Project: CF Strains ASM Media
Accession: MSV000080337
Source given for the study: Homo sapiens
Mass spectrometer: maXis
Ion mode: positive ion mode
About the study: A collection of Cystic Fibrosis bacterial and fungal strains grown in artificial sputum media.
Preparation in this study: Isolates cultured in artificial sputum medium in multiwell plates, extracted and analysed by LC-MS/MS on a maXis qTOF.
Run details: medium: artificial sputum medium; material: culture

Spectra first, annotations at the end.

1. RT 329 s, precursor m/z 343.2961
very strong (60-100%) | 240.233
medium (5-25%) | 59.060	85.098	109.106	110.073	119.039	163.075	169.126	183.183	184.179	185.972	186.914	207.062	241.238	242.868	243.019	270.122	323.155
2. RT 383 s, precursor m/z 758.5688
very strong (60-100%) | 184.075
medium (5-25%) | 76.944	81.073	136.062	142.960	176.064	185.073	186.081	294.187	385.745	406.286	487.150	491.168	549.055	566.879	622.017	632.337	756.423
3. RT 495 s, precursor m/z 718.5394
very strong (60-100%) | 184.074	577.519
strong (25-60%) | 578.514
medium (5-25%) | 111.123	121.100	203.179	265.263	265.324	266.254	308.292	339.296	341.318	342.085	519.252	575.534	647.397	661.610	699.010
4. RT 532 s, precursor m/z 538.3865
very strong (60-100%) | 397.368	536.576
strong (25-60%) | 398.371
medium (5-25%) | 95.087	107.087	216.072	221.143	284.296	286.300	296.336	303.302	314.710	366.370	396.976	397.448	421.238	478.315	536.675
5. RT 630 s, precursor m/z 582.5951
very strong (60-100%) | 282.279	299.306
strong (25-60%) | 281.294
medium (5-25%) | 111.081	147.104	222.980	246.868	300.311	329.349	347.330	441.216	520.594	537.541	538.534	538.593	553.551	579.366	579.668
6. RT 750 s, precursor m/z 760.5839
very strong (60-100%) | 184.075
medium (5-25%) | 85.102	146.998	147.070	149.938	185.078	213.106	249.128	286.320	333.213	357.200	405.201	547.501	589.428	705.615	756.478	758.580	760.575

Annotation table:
1 (343.2961): The ion is C19H39N2O3+. Likely class: Carboxylic acids and derivatives. (p = 0.99).
Annotated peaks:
240.233: C15H30NO+ (C4H9NO2 lost)
163.075: C10H11O2+ (C9H28N2O lost)
59.060: C2H7N2+
2 (758.5688): Lipid PC 34:2 (C42H80NO8P, [M+H]+); chains and positions are not fixed.
Annotated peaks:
294.187: C20H24NO+
3 (718.5394): The ion is C39H77NO8P+. (p = 0.99).
Annotated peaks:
578.514: C36H68NO4+ (C3H9O4P lost)
577.519: C37H69O4+ (C2H8NO4P lost)
341.318: C25H41+
203.179: C15H23+
121.100: C9H13+
4 (538.3865): Level 3: LPE 22:0 | C27H56NO7P | [M+H]+. The spectrum gives chain length, not branching or attachment site.
Annotated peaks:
397.368: C25H49O3+ (C2H8NO4P lost)
366.370: C24H48NO+ (C3H9O6P lost)
284.296: C18H38NO+
107.087: C8H11+
95.087: C7H11+
5 (582.5951): The ion is C36H76N3O2+. Another ion of the same compound would help confirm this. (p = 0.91).
Annotated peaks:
538.534: C33H68N3O2+ (C3H8 lost)
299.306: C18H39N2O+
282.279: C18H36NO+
281.294: C18H37N2+
111.081: C7H11O+
6 (760.5839): PC 34:1, C42H82NO8P, [M+H]+; phosphatidylcholine by its class-specific fragments.
Annotated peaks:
249.128: C18H17O+
184.075: C12H10NO+
85.102: C6H13+
